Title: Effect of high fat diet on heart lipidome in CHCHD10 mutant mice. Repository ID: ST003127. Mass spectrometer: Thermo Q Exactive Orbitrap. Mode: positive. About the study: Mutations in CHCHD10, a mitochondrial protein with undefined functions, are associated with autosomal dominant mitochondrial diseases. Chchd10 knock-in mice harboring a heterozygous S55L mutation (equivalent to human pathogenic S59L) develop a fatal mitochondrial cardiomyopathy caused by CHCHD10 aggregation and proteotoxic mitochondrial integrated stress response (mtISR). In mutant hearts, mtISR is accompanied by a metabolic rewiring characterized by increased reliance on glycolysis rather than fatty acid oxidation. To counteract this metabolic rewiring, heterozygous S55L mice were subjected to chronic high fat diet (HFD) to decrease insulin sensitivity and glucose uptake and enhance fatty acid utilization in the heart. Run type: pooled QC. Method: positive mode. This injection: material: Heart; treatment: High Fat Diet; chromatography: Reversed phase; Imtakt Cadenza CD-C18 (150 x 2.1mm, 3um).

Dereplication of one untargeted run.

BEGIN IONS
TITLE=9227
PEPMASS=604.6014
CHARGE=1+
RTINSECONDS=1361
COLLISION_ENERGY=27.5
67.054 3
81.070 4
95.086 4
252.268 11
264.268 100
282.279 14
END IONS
Main product ions: 282.279 C18H36NO+, 264.268 C18H34N+. Level 3: Cer 18:1;O2/22:0 | C40H79NO3 | [M+H-H2O]+. Double-bond positions are not determined.

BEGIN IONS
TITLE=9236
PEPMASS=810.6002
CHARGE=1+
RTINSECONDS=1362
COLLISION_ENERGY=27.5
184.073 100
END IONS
[M+H]+ of PC 38:4, C46H84NO8P (rule-based lipid annotation).

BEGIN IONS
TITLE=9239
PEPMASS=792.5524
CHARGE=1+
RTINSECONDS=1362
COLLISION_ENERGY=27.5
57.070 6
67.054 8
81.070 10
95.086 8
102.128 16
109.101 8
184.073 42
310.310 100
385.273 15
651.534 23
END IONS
Assigned ions: 385.273 C25H37O3+, 310.310 C20H40NO+, 102.128 C6H16N+, 95.086 C7H11+, 81.070 C6H9+, 67.054 C5H7+. Ion formula C45H79NO8P+; adduct and structure open.

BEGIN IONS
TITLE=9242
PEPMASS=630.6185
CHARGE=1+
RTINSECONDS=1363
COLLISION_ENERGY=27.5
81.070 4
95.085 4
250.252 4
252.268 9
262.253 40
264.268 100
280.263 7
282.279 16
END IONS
Peaks explained: 282.279 C18H36NO+, 264.268 C18H34N+, 262.253 C18H32N+, 252.268 C17H34N+. Cer 42:2;O2, C42H81NO3, [M+H-H2O]+; ceramide by its class-specific fragments.

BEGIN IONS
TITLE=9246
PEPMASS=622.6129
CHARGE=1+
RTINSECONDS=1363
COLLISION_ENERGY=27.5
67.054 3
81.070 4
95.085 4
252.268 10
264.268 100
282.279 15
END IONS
Fragment formulas: 282.279 C18H36NO+, 264.268 C18H34N+, 252.268 C17H34N+, 81.070 C6H9+. Lipid: Cer 18:1;O2/22:0 (C40H79NO3, [M+H]+).

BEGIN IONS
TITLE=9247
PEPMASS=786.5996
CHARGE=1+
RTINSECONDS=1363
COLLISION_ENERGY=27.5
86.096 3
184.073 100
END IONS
phosphatidylcholine; PC 36:2; C44H84NO8P; [M+H]+.

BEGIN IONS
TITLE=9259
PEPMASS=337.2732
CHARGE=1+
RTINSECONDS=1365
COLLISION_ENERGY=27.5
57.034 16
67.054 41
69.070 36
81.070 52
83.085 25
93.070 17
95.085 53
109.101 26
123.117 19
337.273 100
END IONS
Peaks explained: 95.085 C7H11+, 81.070 C6H9+, 67.054 C5H7+. Ion formula C21H37O3+; adduct and structure open.

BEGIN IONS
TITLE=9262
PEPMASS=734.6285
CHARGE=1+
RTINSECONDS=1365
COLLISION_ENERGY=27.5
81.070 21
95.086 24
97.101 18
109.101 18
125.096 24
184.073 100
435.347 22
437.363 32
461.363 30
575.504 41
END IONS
Fragment formulas: 575.504 C37H67O4+, 461.363 C29H49O4+, 437.363 C27H49O4+, 435.347 C27H47O4+, 125.096 C8H13O+, 95.086 C7H11+. [M+NH4]+ of TG 42:3, C45H80O6 (rule-based lipid annotation).

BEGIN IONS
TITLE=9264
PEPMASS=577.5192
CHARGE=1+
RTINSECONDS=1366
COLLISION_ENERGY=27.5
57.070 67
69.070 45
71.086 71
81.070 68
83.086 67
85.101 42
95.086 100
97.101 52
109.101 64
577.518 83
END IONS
Assigned ions: 95.086 C7H11+, 81.070 C6H9+, 71.086 C5H11+. Ion formula C37H69O4+; adduct and structure open.

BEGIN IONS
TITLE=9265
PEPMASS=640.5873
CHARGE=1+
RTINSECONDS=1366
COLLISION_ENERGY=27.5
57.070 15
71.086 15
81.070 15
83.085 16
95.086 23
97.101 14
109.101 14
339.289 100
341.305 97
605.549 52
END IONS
Main product ions: 605.549 C39H73O4+, 341.305 C21H41O3+, 339.289 C21H39O3+, 95.086 C7H11+. diacylglycerol; DG 18:0_18:1; C39H74O5; [M+NH4]+.

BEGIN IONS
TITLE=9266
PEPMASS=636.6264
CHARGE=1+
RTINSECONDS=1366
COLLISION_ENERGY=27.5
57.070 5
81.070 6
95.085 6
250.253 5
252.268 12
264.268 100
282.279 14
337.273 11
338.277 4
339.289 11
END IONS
Fragments: 339.289 C21H39O3+, 282.279 C18H36NO+, 264.268 C18H34N+, 252.268 C17H34N+. Fragments are those of a ceramide. Mass fits Cer 18:1;O2/23:0, C41H81NO3, as [M+H]+.

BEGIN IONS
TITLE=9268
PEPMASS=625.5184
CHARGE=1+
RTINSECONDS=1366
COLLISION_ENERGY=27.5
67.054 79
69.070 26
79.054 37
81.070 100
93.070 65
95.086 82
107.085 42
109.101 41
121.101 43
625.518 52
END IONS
Assigned ions: 95.086 C7H11+, 81.070 C6H9+, 67.054 C5H7+. Ion formula C41H69O4+; adduct and structure open.

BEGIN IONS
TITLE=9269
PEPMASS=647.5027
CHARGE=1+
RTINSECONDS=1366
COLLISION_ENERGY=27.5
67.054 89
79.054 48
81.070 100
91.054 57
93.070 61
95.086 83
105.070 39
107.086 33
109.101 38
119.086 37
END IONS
Ion formula C41H68NaO4+; adduct and structure open. This ion alone may not settle the call.

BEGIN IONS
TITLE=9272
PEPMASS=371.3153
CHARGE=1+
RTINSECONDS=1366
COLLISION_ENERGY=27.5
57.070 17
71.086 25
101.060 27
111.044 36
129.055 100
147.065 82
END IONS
Assigned ions: 147.065 C6H11O4+, 129.055 C6H9O3+, 111.044 C6H7O2+. [M+H]+ of Di(2-ethylhexyl) adipate (C22H42O4); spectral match. C(CC)CC(CC)COC(=O)CCCCC(=O)OCC(CC)CCCC

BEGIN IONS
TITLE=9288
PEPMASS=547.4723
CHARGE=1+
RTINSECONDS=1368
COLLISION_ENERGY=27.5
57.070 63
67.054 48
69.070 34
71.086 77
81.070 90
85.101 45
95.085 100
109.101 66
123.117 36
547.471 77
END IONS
Peaks explained: 95.085 C7H11+, 81.070 C6H9+, 71.086 C5H11+. Ion formula C35H63O4+; adduct and structure open.

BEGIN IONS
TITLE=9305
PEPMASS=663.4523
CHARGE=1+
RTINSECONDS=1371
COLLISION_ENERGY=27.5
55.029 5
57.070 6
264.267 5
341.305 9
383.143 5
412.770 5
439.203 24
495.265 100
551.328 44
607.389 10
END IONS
Fragments: 551.328 C34H48O4P+, 495.265 C30H40O4P+. Formula C42H63O4P, ion [M+H]+. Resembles Tris(2,4-di-tert-butylphenyl)phosphate (c1cc(OP(=O)(Oc2ccc(C(C)(C)C)cc2C(C)(C)C)Oc2ccc(C(C)(C)C)cc2C(C)(C)C)c(C(C)(C)C)cc1C(C)(C)C) but not peak for peak; possibly an isomer.

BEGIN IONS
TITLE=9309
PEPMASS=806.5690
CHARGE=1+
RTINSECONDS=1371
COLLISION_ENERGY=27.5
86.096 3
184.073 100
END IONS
Fragments are those of a phosphatidylcholine. Mass fits PC 38:6, C46H80NO8P, as [M+H]+.

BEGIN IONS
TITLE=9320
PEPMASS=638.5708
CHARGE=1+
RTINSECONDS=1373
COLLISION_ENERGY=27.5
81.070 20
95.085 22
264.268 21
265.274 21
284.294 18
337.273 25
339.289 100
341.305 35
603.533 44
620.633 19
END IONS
Main product ions: 603.533 C39H71O4+, 341.305 C21H41O3+, 339.289 C21H39O3+, 337.273 C21H37O3+. Ion formula C39H76NO5+; adduct and structure open.

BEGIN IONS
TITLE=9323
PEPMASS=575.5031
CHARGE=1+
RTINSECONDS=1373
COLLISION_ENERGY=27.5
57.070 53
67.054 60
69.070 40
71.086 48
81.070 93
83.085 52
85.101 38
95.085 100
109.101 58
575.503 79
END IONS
Fragment formulas: 95.085 C7H11+, 81.070 C6H9+, 67.054 C5H7+. Ion formula C37H67O4+; adduct and structure open.

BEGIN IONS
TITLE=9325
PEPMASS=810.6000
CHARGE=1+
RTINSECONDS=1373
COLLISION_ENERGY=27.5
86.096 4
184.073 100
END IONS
Level 3: PC 38:4 | C46H84NO8P | [M+H]+.

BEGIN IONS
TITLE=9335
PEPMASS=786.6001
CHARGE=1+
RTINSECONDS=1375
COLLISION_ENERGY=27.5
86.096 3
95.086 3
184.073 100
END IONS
[M+H]+ of PC 36:2, C44H84NO8P (rule-based lipid annotation).

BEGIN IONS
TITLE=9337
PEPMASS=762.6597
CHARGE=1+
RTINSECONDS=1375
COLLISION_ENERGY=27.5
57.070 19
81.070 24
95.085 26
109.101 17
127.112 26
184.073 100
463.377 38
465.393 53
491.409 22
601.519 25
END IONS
triacylglycerol; TG 44:3; C47H84O6; [M+NH4]+.

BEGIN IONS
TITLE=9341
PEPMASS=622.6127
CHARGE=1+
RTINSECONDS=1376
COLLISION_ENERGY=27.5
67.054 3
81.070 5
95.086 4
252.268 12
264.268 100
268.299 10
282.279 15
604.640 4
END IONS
Fragments: 282.279 C18H36NO+, 268.299 C18H38N+, 264.268 C18H34N+, 252.268 C17H34N+. Fragments are those of a ceramide. Mass fits Cer 18:1;O2/22:0, C40H79NO3, as [M+H]+.

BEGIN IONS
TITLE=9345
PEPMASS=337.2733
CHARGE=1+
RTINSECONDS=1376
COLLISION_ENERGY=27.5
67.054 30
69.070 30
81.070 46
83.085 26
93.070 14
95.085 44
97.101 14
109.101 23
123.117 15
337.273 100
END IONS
Fragments: 95.085 C7H11+, 81.070 C6H9+. Ion formula C21H37O3+; adduct and structure open. May be an in-source fragment.

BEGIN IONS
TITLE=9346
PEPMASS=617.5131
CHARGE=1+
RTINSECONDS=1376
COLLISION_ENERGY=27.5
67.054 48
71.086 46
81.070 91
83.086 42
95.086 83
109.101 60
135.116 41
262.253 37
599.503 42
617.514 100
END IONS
Peaks explained: 109.101 C8H13+, 95.086 C7H11+, 81.070 C6H9+. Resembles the [M+H]+ spectrum of DG 36:2 (m/z 621.5453); the precursor differs by -H4. Likely C39H68O5, observed as [M+H]+. Treat the relationship as a lead only.

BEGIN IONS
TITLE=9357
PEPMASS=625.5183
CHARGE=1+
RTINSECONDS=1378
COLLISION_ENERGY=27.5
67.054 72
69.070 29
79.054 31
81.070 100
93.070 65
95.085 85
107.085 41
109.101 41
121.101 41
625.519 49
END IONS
Peaks explained: 95.085 C7H11+, 81.070 C6H9+, 67.054 C5H7+. Ion formula C41H69O4+; adduct and structure open. Class: Glycerolipids.

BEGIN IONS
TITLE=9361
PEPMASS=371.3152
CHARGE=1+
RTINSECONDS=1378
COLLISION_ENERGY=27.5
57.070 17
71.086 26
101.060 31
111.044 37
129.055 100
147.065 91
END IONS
Peaks explained: 147.065 C6H11O4+, 129.055 C6H9O3+, 111.044 C6H7O2+, 101.060 C5H9O2+, 71.086 C5H11+, 57.070 C4H9+. Di(2-ethylhexyl) adipate, C22H42O4, [M+H]+, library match (level 2). SMILES CCCCC(CC)COC(=O)CCCCC(=O)OCC(CC)CCCC

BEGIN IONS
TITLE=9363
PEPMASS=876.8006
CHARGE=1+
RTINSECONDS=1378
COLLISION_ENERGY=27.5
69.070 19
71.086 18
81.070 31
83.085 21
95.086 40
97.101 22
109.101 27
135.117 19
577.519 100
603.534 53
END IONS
Fragment formulas: 603.534 C39H71O4+, 577.519 C37H69O4+, 95.086 C7H11+. Lipid: TG 52:2 (C55H102O6, [M+NH4]+).

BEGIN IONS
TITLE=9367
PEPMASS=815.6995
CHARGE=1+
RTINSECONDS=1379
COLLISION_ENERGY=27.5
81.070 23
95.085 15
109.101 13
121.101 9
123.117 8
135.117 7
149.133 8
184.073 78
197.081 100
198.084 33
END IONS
Fragment formulas: 109.101 C8H13+, 95.085 C7H11+, 81.070 C6H9+. Level 3: SM 42:1;O2 | C47H95N2O6P | [M+H]+.

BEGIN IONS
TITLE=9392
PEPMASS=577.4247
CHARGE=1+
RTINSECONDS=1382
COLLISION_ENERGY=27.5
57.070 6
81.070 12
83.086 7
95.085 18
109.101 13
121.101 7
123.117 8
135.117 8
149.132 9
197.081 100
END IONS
Peaks explained: 197.081 C10H13O4+, 149.132 C11H17+, 135.117 C10H15+, 109.101 C8H13+, 95.085 C7H11+, 81.070 C6H9+. Ion formula C38H57O4+; adduct and structure open. Class: Prenol lipids.

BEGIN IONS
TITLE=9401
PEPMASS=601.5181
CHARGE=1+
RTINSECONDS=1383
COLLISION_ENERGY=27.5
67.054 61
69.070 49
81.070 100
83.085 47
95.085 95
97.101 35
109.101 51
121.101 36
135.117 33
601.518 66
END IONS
Ion formula C39H69O4+; adduct and structure open.

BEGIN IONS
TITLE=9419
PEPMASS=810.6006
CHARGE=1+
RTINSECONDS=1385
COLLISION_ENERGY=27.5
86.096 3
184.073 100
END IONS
Ion C46H85NO8P+, likely [M+H]+ of C46H84NO8P; structure open.

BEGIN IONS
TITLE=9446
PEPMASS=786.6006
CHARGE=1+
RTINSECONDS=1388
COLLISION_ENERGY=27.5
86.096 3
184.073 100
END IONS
Ion formula C44H85NO8P+; adduct and structure open. Class: Glycerophospholipids.

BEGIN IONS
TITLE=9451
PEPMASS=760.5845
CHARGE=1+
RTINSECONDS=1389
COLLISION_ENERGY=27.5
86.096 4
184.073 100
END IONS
Ion C42H83NO8P+, likely [M+H]+ of C42H82NO8P; structure open.

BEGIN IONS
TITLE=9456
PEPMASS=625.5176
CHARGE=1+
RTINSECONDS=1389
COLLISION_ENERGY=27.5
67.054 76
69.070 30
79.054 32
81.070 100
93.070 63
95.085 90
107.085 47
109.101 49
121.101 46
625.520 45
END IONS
Fragment formulas: 95.085 C7H11+, 93.070 C7H9+, 81.070 C6H9+, 67.054 C5H7+. Ion formula C41H69O4+; adduct and structure open.

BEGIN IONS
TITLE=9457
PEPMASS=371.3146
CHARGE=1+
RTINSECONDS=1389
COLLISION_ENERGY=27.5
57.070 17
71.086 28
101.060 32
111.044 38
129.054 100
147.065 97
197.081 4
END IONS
Assigned ions: 147.065 C6H11O4+, 129.054 C6H9O3+. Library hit: Di(2-ethylhexyl) adipate; C22H42O4; [M+H]+; CCCCC(CC)COC(=O)CCCCC(=O)OCC(CC)CCCC.

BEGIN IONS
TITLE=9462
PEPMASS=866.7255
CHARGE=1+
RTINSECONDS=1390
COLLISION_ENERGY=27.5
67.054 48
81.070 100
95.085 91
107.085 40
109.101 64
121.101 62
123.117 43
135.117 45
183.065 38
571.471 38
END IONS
Fragment formulas: 135.117 C10H15+, 121.101 C9H13+, 109.101 C8H13+, 95.085 C7H11+, 81.070 C6H9+, 67.054 C5H7+. [M+NH4]+ of TG 52:7, C55H92O6 (rule-based lipid annotation).

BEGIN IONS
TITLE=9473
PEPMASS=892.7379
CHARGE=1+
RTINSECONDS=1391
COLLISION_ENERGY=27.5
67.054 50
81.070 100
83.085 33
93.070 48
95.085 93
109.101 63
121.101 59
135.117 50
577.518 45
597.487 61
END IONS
Assigned ions: 109.101 C8H13+, 95.085 C7H11+, 81.070 C6H9+. triacylglycerol; TG 54:8; C57H94O6; [M+NH4]+.
